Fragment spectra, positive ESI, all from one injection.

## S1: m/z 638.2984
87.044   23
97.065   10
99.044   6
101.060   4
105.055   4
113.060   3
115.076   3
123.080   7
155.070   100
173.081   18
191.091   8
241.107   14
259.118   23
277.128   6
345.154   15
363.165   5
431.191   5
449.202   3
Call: C28H48NO15+; most likely C28H44O15 as [M+NH4]+. No structure assigned. Likely class: Carboxylic acids and derivatives. Confidence 0.98. Eluted at 4.2 min.
Candidates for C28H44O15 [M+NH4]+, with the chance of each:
- CC(O)CC(=O)OC(C)CC(=O)OC(C)CC(=O)OC(C)CC(=O)OC(C)CC(=O)OC(C)CC(=O)OC(C)CC(=O)O: 0.57
- not listed: 0.43
Fragment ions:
- m/z 431.191 C20H31O10+
- m/z 363.165 C16H27O9+
- m/z 345.154 C16H25O8+
- m/z 277.128 C12H21O7+
- m/z 259.118 C12H19O6+
- m/z 241.107 C12H17O5+
- m/z 191.091 C8H15O5+
- m/z 173.081 C8H13O4+
- m/z 155.070 C8H11O3+
- m/z 99.044 C5H7O2+
- m/z 97.065 C6H9O+
- m/z 87.044 C4H7O2+

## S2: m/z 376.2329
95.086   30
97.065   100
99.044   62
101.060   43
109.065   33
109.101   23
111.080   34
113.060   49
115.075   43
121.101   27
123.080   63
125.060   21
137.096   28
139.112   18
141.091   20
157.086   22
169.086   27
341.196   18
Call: C18H34NO7+; most likely C18H30O7 as [M+NH4]+. No structure assigned. Confidence 0.94. Eluted at 4.1 min.
Fragment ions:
- m/z 341.196 C18H29O6+ (H2O + NH3 lost)
- m/z 157.086 C8H13O3+
- m/z 139.112 C9H15O+
- m/z 115.075 C6H11O2+
- m/z 113.060 C6H9O2+
- m/z 111.080 C7H11O+
- m/z 109.101 C8H13+
- m/z 109.065 C7H9O+
- m/z 101.060 C5H9O2+
- m/z 99.044 C5H7O2+
- m/z 97.065 C6H9O+
- m/z 95.086 C7H11+

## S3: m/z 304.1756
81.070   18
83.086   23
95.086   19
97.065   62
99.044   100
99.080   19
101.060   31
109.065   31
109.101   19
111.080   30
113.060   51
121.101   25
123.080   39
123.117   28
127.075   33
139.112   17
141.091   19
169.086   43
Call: Ion formula C14H26NO6+; adduct and structure open. Confidence 0.99. Eluted at 4.1 min.
Fragment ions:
- m/z 139.112 C9H15O+
- m/z 113.060 C6H9O2+
- m/z 111.080 C7H11O+
- m/z 109.101 C8H13+
- m/z 109.065 C7H9O+
- m/z 101.060 C5H9O2+
- m/z 99.080 C6H11O+
- m/z 99.044 C5H7O2+
- m/z 97.065 C6H9O+
- m/z 95.086 C7H11+
- m/z 83.086 C6H11+
- m/z 81.070 C6H9+

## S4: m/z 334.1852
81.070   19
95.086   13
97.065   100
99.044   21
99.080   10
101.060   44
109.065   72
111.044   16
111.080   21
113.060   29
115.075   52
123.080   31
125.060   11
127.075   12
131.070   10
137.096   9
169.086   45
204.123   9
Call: C15H28NO7+; most likely C15H24O7 as [M+NH4]+. No structure assigned. Confidence 0.93. Eluted at 4.0 min.
Fragment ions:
- m/z 204.123 C9H18NO4+
- m/z 115.075 C6H11O2+
- m/z 113.060 C6H9O2+
- m/z 111.080 C7H11O+
- m/z 111.044 C6H7O2+
- m/z 109.065 C7H9O+
- m/z 101.060 C5H9O2+
- m/z 99.080 C6H11O+
- m/z 99.044 C5H7O2+
- m/z 97.065 C6H9O+
- m/z 95.086 C7H11+
- m/z 81.070 C6H9+

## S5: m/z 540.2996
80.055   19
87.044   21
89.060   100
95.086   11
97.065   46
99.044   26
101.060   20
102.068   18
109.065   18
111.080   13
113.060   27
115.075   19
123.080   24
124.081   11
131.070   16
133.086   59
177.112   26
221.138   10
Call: C24H46NO12+; most likely C24H42O12 as [M+NH4]+. No structure assigned. Confidence 0.94. Eluted at 4.1 min.
Fragment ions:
- m/z 221.138 C10H21O5+
- m/z 177.112 C8H17O4+
- m/z 133.086 C6H13O3+
- m/z 115.075 C6H11O2+
- m/z 113.060 C6H9O2+
- m/z 111.080 C7H11O+
- m/z 109.065 C7H9O+
- m/z 101.060 C5H9O2+
- m/z 99.044 C5H7O2+
- m/z 97.065 C6H9O+
- m/z 95.086 C7H11+
- m/z 89.060 C4H9O2+
- m/z 87.044 C4H7O2+

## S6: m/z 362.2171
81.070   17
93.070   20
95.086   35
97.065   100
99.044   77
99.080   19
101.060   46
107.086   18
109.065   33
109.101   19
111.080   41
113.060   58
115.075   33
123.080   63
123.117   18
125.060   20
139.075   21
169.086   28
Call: C17H32NO7+; most likely C17H28O7 as [M+NH4]+. No structure assigned. Confidence 0.90. Eluted at 4.2 min.
Fragment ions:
- m/z 115.075 C6H11O2+
- m/z 113.060 C6H9O2+
- m/z 111.080 C7H11O+
- m/z 109.101 C8H13+
- m/z 109.065 C7H9O+
- m/z 107.086 C8H11+
- m/z 101.060 C5H9O2+
- m/z 99.080 C6H11O+
- m/z 99.044 C5H7O2+
- m/z 97.065 C6H9O+
- m/z 95.086 C7H11+
- m/z 93.070 C7H9+
- m/z 81.070 C6H9+

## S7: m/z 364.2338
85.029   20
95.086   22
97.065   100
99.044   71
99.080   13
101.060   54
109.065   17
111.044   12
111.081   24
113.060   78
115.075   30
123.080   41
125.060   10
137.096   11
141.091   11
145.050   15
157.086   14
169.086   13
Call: C17H34NO7+; most likely C17H30O7 as [M+NH4]+. No structure assigned. Confidence 0.96. Eluted at 4.2 min.
Fragment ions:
- m/z 157.086 C8H13O3+
- m/z 145.050 C6H9O4+
- m/z 115.075 C6H11O2+
- m/z 113.060 C6H9O2+
- m/z 111.081 C7H11O+
- m/z 111.044 C6H7O2+
- m/z 109.065 C7H9O+
- m/z 101.060 C5H9O2+
- m/z 99.080 C6H11O+
- m/z 99.044 C5H7O2+
- m/z 97.065 C6H9O+
- m/z 95.086 C7H11+
- m/z 85.029 C4H5O2+

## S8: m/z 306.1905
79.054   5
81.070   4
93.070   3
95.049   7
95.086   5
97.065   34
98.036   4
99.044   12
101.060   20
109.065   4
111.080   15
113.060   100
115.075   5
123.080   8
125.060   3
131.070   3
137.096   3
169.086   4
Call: C14H28NO6+; most likely C14H24O6 as [M+NH4]+. No structure assigned. Confidence 0.94. Eluted at 4.3 min.
Fragment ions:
- m/z 115.075 C6H11O2+
- m/z 113.060 C6H9O2+
- m/z 111.080 C7H11O+
- m/z 109.065 C7H9O+
- m/z 101.060 C5H9O2+
- m/z 99.044 C5H7O2+
- m/z 97.065 C6H9O+
- m/z 95.086 C7H11+
- m/z 95.049 C6H7O+
- m/z 79.054 C6H7+

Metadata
MS platform: Q Exactive
Run type: blank
Method: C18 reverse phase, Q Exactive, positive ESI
Project: Lab ETNP 2017 and 2018
